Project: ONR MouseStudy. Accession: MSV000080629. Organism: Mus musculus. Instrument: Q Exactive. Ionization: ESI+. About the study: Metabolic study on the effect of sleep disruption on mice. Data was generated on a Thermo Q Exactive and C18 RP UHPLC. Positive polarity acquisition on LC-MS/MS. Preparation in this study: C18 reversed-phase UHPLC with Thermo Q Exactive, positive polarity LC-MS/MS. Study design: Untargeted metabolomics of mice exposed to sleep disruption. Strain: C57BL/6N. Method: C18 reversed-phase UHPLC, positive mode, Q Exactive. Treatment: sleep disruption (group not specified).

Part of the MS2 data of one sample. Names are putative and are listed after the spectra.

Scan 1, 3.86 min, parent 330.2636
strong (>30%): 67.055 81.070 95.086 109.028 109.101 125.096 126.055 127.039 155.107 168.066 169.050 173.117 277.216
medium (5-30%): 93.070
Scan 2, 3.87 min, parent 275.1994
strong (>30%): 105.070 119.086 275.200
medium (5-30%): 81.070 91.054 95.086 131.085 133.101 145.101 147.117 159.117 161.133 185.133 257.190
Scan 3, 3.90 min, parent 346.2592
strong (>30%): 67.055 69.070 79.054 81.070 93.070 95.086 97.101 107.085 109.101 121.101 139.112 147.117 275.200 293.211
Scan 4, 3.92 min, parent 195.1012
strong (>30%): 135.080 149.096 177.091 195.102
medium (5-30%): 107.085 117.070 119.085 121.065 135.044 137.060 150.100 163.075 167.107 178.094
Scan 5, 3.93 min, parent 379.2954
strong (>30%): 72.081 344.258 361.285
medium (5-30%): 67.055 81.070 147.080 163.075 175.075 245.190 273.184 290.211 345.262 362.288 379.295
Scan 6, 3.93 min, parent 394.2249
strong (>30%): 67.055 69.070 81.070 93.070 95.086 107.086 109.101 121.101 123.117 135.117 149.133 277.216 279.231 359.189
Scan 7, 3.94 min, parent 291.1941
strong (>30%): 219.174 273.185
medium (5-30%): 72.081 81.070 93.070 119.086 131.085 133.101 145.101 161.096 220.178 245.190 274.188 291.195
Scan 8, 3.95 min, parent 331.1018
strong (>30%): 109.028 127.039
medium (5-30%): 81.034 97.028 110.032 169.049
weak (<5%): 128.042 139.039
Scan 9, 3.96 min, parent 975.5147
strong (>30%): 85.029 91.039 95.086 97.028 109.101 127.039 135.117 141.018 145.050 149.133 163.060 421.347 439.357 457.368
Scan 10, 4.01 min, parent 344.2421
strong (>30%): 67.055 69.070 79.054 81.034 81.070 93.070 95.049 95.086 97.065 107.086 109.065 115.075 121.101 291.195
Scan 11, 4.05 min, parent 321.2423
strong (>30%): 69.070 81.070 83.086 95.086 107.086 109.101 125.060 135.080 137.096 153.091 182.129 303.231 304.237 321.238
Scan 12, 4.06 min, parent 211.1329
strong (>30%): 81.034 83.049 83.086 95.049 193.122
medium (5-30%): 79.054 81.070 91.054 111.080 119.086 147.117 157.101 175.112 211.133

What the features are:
1 (330.2636): The ion is C18H36NO4+. (p = 1.00).
Assigned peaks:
- 67.055: C5H7+
- 81.070: C6H9+
- 93.070: C7H9+
- 95.086: C7H11+
- 109.028: C6H5O2+
- 109.101: C8H13+
- 125.096: C8H13O+
- 127.039: C6H7O3+
- 155.107: C9H15O2+
- 173.117: C9H17O3+
- 277.216: C18H29O2+ (loss of 2 H2O + NH3)
2 (275.1994): The ion is C18H27O2+. (p = 1.00).
Assigned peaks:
- 81.070: C6H9+
- 91.054: C7H7+
- 95.086: C7H11+
- 105.070: C8H9+
- 119.086: C9H11+
- 131.085: C10H11+
- 133.101: C10H13+
- 145.101: C11H13+
- 147.117: C11H15+
- 159.117: C12H15+
- 161.133: C12H17+
- 185.133: C14H17+ (loss of C4H10O2)
- 257.190: C18H25O+ (loss of H2O)
- 275.200: C18H27O2+ precursor
3 (346.2592): Ion C18H36NO5+, likely [M+NH4]+ of C18H32O5; structure open.
Assigned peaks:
- 67.055: C5H7+
- 69.070: C5H9+
- 79.054: C6H7+
- 81.070: C6H9+
- 93.070: C7H9+
- 95.086: C7H11+
- 97.101: C7H13+
- 107.085: C8H11+
- 109.101: C8H13+
- 121.101: C9H13+
- 139.112: C9H15O+
- 147.117: C11H15+
- 275.200: C18H27O2+ (loss of H9NO3)
- 293.211: C18H29O3+ (loss of 2 H2O + NH3)
4 (195.1012): Ion C11H15O3+, likely [M+H]+ of C11H14O3; structure open.
Assigned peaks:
- 107.085: C8H11+ (loss of C3H4O3)
- 117.070: C9H9+ (loss of C2H6O3)
- 119.085: C9H11+ (loss of C2H4O3)
- 121.065: C8H9O+ (loss of C3H6O2)
- 135.044: C8H7O2+ (loss of C3H8O)
- 135.080: C9H11O+ (loss of C2H4O2)
- 137.060: C8H9O2+ (loss of C3H6O)
- 149.096: C10H13O+ (loss of CH2O2)
- 163.075: C10H11O2+ (loss of CH4O)
- 167.107: C10H15O2+ (loss of CO)
- 177.091: C11H13O2+ (loss of H2O)
- 195.102: C11H15O3+ precursor
5 (379.2954): Ion C22H39N2O3+, likely [M+H]+ of C22H38N2O3; structure open.
Assigned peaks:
- 67.055: C5H7+
- 72.081: C4H10N+
- 81.070: C6H9+
- 147.080: C10H11O+
- 163.075: C10H11O2+
- 175.075: C11H11O2+
- 245.190: C17H25O+
- 290.211: C18H28NO2+ (loss of C4H11NO)
- 344.258: C22H34NO2+ (loss of H2O + NH3)
- 361.285: C22H37N2O2+ (loss of H2O)
- 379.295: C22H39N2O3+ precursor
6 (394.2249): Ion C18H36NO6S+, likely [M+NH4]+ of C18H32O6S; structure open. (p = 0.91).
Assigned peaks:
- 67.055: C5H7+
- 69.070: C5H9+
- 81.070: C6H9+
- 93.070: C7H9+
- 95.086: C7H11+
- 107.086: C8H11+
- 109.101: C8H13+
- 121.101: C9H13+
- 123.117: C9H15+
- 135.117: C10H15+
- 149.133: C11H17+
- 359.189: C18H31O5S+ (loss of H2O + NH3)
7 (291.1941): The ion is C18H27O3+.
Assigned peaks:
- 81.070: C6H9+
- 93.070: C7H9+
- 119.086: C9H11+
- 131.085: C10H11+
- 133.101: C10H13+
- 145.101: C11H13+
- 161.096: C11H13O+
- 219.174: C15H23O+ (loss of C3H4O2)
- 245.190: C17H25O+ (loss of CH2O2)
- 273.185: C18H25O2+ (loss of H2O)
- 291.195: C18H27O3+ precursor
8 (331.1018): The ion is C14H19O9+.
Assigned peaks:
- 81.034: C5H5O+
- 97.028: C5H5O2+
- 109.028: C6H5O2+
- 127.039: C6H7O3+
- 139.039: C7H7O3+
- 169.049: C8H9O4+
Structure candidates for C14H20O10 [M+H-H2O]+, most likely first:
- CC(=O)OCC1OC(O)C(OC(C)=O)C(OC(C)=O)C1OC(C)=O, p=18%
- other, p=82%
9 (975.5147): The ion is C48H79O20+. (p = 1.00).
Assigned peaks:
- 85.029: C4H5O2+
- 91.039: C3H7O3+
- 95.086: C7H11+
- 97.028: C5H5O2+
- 109.101: C8H13+
- 127.039: C6H7O3+
- 135.117: C10H15+
- 141.018: C6H5O4+
- 145.050: C6H9O4+
- 149.133: C11H17+
- 163.060: C6H11O5+
- 421.347: C30H45O+
- 439.357: C30H47O2+
- 457.368: C30H49O3+
10 (344.2421): Ion C18H34NO5+, likely [M+NH4]+ of C18H30O5; structure open. (p = 0.96).
Assigned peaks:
- 67.055: C5H7+
- 69.070: C5H9+
- 79.054: C6H7+
- 81.034: C5H5O+
- 81.070: C6H9+
- 93.070: C7H9+
- 95.049: C6H7O+
- 95.086: C7H11+
- 97.065: C6H9O+
- 107.086: C8H11+
- 109.065: C7H9O+
- 115.075: C6H11O2+
- 121.101: C9H13+
- 291.195: C18H27O3+ (loss of 2 H2O + NH3)
11 (321.2423): No confident match or formula.
12 (211.1329): The ion is C12H19O3+. (p = 1.00).
Assigned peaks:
- 79.054: C6H7+
- 81.034: C5H5O+
- 81.070: C6H9+
- 83.049: C5H7O+
- 83.086: C6H11+
- 91.054: C7H7+
- 95.049: C6H7O+
- 111.080: C7H11O+
- 119.086: C9H11+ (loss of C3H8O3)
- 147.117: C11H15+ (loss of CH2O2 + H2O)
- 157.101: C12H13+ (loss of 3 H2O)
- 175.112: C12H15O+ (loss of 2 H2O)
- 193.122: C12H17O2+ (loss of H2O)
- 211.133: C12H19O3+ precursor
